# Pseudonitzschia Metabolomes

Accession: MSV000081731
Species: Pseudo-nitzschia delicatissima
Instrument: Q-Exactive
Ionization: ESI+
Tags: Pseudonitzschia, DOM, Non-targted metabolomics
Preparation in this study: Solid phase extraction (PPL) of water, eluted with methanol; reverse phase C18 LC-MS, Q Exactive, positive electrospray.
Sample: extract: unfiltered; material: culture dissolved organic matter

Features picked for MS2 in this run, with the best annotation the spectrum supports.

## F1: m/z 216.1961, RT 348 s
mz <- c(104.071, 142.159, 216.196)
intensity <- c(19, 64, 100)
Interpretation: Ion C12H26NO2+, likely [M+H]+ of C12H25NO2; structure open. Likely class: Carboxylic acids and derivatives.
Assigned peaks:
104.071 C4H10NO2+ (C8H16 lost)
142.159 C9H20N+ (C3H6O2 lost)
216.196 C12H26NO2+ (precursor)

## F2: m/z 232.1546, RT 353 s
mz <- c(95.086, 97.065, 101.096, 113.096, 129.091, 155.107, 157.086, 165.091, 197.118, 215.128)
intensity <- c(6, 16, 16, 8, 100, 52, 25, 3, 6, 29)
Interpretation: Ion formula C11H22NO4+; adduct and structure open.
Assigned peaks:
95.086 C7H11+ (C4H11NO4 lost)
97.065 C6H9O+ (C5H13NO3 lost)
101.096 C6H13O+ (C5H9NO3 lost)
113.096 C7H13O+ (C4H9NO3 lost)
129.091 C7H13O2+ (C4H9NO2 lost)
155.107 C9H15O2+ (C2H7NO2 lost)
157.086 C8H13O3+ (C3H9NO lost)
197.118 C11H17O3+ (H2O + NH3 lost)
215.128 C11H19O4+ (NH3 lost)

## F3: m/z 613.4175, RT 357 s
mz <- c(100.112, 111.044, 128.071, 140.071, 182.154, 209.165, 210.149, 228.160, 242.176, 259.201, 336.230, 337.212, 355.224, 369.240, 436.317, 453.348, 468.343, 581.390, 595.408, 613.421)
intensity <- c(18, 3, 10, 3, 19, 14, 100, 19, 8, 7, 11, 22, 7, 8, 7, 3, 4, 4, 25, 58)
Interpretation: Ion C31H57N4O8+, likely [M+H]+ of C31H56N4O8; structure open.
Assigned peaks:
100.112 C6H14N+
128.071 C6H10NO2+
182.154 C11H20NO+
209.165 C12H21N2O+
210.149 C12H20NO2+
228.160 C12H22NO3+
242.176 C13H24NO3+
259.201 C13H27N2O3+
337.212 C18H29N2O4+
355.224 C18H31N2O5+
436.317 C24H42N3O4+ (C7H15NO4 lost)
595.408 C31H55N4O7+ (H2O lost)
613.421 C31H57N4O8+ (precursor)

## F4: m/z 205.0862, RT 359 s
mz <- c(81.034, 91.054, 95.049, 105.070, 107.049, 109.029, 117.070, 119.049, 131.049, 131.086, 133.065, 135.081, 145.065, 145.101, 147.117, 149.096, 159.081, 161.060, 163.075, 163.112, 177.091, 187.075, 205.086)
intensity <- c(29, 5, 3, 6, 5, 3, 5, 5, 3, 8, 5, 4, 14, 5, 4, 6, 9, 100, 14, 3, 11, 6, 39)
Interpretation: Ion formula C12H13O3+; adduct and structure open.
Assigned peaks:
81.034 C5H5O+ (C7H8O2 lost)
91.054 C7H7+ (C5H6O3 lost)
105.070 C8H9+ (C4H4O3 lost)
107.049 C7H7O+ (C5H6O2 lost)
117.070 C9H9+ (C3H4O3 lost)
119.049 C8H7O+ (C4H6O2 lost)
131.086 C10H11+ (C2H2O3 lost)
133.065 C9H9O+ (C3H4O2 lost)
145.065 C10H9O+ (C2H4O2 lost)
149.096 C10H13O+ (C2O2 lost)
159.081 C11H11O+ (CH2O2 lost)
161.060 C10H9O2+ (C2H4O lost)
163.075 C10H11O2+ (C2H2O lost)
177.091 C11H13O2+ (CO lost)
187.075 C12H11O2+ (H2O lost)
205.086 C12H13O3+ (precursor)

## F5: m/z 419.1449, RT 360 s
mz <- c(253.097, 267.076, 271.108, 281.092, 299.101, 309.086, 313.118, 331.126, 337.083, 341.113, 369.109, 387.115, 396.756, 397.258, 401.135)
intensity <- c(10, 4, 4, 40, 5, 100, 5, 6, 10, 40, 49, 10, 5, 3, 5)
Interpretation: Best ion formula, uncertain: C20H23N2O8+.
Assigned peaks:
253.097 C15H13N2O2+ (C5H10O6 lost)
281.092 C16H13N2O3+ (C4H10O5 lost)
309.086 C17H13N2O4+ (C3H10O4 lost)
313.118 C17H17N2O4+ (C3H6O4 lost)
337.083 C18H13N2O5+ (C2H10O3 lost)
341.113 C18H17N2O5+ (C2H6O3 lost)
369.109 C19H17N2O6+ (CH6O2 lost)
401.135 C20H21N2O7+ (H2O lost)

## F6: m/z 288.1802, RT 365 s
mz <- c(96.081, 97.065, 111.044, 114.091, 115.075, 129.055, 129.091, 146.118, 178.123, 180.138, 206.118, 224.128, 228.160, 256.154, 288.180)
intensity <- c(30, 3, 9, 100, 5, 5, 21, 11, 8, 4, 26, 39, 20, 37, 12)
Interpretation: Ion C14H26NO5+, likely [M+H]+ of C14H25NO5; structure open.
Possible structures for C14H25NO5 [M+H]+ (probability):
COC(=O)CCCCCNC(=O)CCCCCC(=O)O (in silico), p=0.10
COC(=O)CCCCCNC(=O)CCCCC(=O)OC (in silico), p=0.05
something else, p=0.85
Assigned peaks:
96.081 C6H10N+ (C8H16O5 lost)
111.044 C6H7O2+ (C8H19NO3 lost)
114.091 C6H12NO+ (C8H14O4 lost)
115.075 C6H11O2+ (C8H15NO3 lost)
129.055 C6H9O3+ (C8H17NO2 lost)
129.091 C7H13O2+ (C7H13NO3 lost)
146.118 C7H16NO2+ (C7H10O3 lost)
178.123 C11H16NO+ (C3H10O4 lost)
206.118 C12H16NO2+ (C2H10O3 lost)
224.128 C12H18NO3+ (C2H8O2 lost)
228.160 C12H22NO3+ (C2H4O2 lost)
256.154 C13H22NO4+ (CH4O lost)
288.180 C14H26NO5+ (precursor)

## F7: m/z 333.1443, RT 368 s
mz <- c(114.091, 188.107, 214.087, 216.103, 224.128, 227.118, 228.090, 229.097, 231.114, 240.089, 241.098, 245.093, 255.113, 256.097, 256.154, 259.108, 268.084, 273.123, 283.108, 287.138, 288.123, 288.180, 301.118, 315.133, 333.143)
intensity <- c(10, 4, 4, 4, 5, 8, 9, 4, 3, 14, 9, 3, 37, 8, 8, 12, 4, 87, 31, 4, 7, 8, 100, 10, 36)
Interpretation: Ion C17H21N2O5+, likely [M+H]+ of C17H20N2O5; structure open.
Assigned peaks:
114.091 C6H12NO+
216.103 C13H14NO2+ (C4H7NO3 lost)
224.128 C12H18NO3+ (C5H3NO2 lost)
227.118 C14H15N2O+ (C3H6O4 lost)
229.097 C13H13N2O2+ (C4H8O3 lost)
240.089 C14H12N2O2+•
241.098 C14H13N2O2+ (C3H8O3 lost)
255.113 C15H15N2O2+ (C2H6O3 lost)
256.097 C15H14NO3+ (C2H7NO2 lost)
259.108 C14H15N2O3+ (C3H6O2 lost)
273.123 C15H17N2O3+ (C2H4O2 lost)
283.108 C16H15N2O3+ (CH6O2 lost)
288.123 C16H18NO4+ (CH3NO lost)
301.118 C16H17N2O4+ (CH4O lost)
333.143 C17H21N2O5+ (precursor)

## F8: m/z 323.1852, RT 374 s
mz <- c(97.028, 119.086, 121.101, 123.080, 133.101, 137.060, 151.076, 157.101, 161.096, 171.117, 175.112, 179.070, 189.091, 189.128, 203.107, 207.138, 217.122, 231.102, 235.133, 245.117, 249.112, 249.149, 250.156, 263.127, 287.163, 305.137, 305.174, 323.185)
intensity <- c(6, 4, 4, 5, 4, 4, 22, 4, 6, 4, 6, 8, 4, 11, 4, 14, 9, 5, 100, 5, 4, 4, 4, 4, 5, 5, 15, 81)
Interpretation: Ion formula C18H27O5+; adduct and structure open.
Assigned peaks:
97.028 C5H5O2+
119.086 C9H11+
123.080 C8H11O+
151.076 C9H11O2+ (C9H16O3 lost)
157.101 C12H13+ (C6H14O5 lost)
161.096 C11H13O+ (C7H14O4 lost)
171.117 C13H15+ (C5H12O5 lost)
175.112 C12H15O+ (C6H12O4 lost)
179.070 C10H11O3+ (C8H16O2 lost)
189.091 C12H13O2+ (C6H14O3 lost)
189.128 C13H17O+ (C5H10O4 lost)
203.107 C13H15O2+ (C5H12O3 lost)
207.138 C13H19O2+ (C5H8O3 lost)
217.122 C14H17O2+ (C4H10O3 lost)
235.133 C14H19O3+ (C4H8O2 lost)
245.117 C15H17O3+ (C3H10O2 lost)
249.112 C14H17O4+ (C4H10O lost)
287.163 C18H23O3+ (2 H2O lost)
305.174 C18H25O4+ (H2O lost)
323.185 C18H27O5+ (precursor)

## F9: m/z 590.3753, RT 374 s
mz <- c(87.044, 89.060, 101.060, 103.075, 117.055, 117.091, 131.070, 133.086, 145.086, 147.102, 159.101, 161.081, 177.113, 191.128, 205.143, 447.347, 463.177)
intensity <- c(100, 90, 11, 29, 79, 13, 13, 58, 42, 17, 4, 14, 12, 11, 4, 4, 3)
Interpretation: Ion C26H56NO13+, likely [M+NH4]+ of C26H52O13; structure open. Likely class: Carboxylic acids and derivatives.
Possible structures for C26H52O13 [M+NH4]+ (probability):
COC(=O)COCCOCCOCCOCCOCCOCCOCCOCCOCCOCCOC(C)C, p=0.08
CCOCCOCCOCCOCCOCCOCCOCCOCCOCCOCCOCCC(=O)OC, p=0.03
something else, p=0.89
Assigned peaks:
87.044 C4H7O2+
89.060 C4H9O2+
101.060 C5H9O2+
103.075 C5H11O2+
117.055 C5H9O3+
117.091 C6H13O2+
131.070 C6H11O3+
133.086 C6H13O3+
145.086 C7H13O3+
147.102 C7H15O3+
161.081 C7H13O4+
177.113 C8H17O4+
191.128 C9H19O4+
205.143 C10H21O4+

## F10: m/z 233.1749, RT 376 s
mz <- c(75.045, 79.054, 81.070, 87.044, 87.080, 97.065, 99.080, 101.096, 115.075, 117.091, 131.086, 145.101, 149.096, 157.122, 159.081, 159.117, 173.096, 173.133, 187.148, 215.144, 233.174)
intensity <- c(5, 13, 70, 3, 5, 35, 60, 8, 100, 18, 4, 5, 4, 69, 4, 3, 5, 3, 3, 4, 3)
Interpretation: Ion formula C12H25O4+; adduct and structure open.
Assigned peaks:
75.045 C3H7O2+ (C9H18O2 lost)
79.054 C6H7+ (C6H18O4 lost)
81.070 C6H9+ (C6H16O4 lost)
87.080 C5H11O+ (C7H14O3 lost)
97.065 C6H9O+ (C6H16O3 lost)
99.080 C6H11O+ (C6H14O3 lost)
101.096 C6H13O+ (C6H12O3 lost)
115.075 C6H11O2+ (C6H14O2 lost)
117.091 C6H13O2+ (C6H12O2 lost)
131.086 C10H11+ (C2H14O4 lost)
145.101 C11H13+ (CH12O4 lost)
157.122 C9H17O2+ (C3H8O2 lost)
233.174 C12H25O4+ (precursor)

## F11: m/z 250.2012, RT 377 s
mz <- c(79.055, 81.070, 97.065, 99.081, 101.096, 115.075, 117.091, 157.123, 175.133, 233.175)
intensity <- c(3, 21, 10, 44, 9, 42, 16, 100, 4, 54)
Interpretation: Ion C12H28NO4+, likely [M+NH4]+ of C12H24O4; structure open.
Assigned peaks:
81.070 C6H9+ (C6H19NO4 lost)
97.065 C6H9O+ (C6H19NO3 lost)
99.081 C6H11O+ (C6H17NO3 lost)
101.096 C6H13O+ (C6H15NO3 lost)
115.075 C6H11O2+ (C6H17NO2 lost)
117.091 C6H13O2+ (C6H15NO2 lost)
157.123 C9H17O2+ (C3H11NO2 lost)
233.175 C12H25O4+ (NH3 lost)

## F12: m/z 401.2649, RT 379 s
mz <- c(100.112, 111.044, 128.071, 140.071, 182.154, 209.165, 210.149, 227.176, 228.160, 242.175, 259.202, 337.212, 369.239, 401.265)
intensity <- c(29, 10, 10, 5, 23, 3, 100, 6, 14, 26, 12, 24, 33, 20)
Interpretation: Ion C20H37N2O6+, likely [M+H]+ of C20H36N2O6; structure open. Likely class: Fatty Acyls.
Possible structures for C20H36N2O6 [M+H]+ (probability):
COC(=O)CCCCC(=O)NCCCCCCNC(=O)CCCCC(=O)OC, p=0.24
O=C(O)CCCCCC(=O)NCCCCCCNC(=O)CCCCCC(=O)O, p=0.03
something else, p=0.73
Assigned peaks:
100.112 C6H14N+
111.044 C6H7O2+
128.071 C6H10NO2+
140.071 C7H10NO2+
182.154 C11H20NO+
210.149 C12H20NO2+ (C8H17NO4 lost)
227.176 C12H23N2O2+ (C8H14O4 lost)
228.160 C12H22NO3+ (C8H15NO3 lost)
242.175 C13H24NO3+ (C7H13NO3 lost)
259.202 C13H27N2O3+ (C7H10O3 lost)
337.212 C18H29N2O4+ (C2H8O2 lost)
369.239 C19H33N2O5+ (CH4O lost)
401.265 C20H37N2O6+ (precursor)
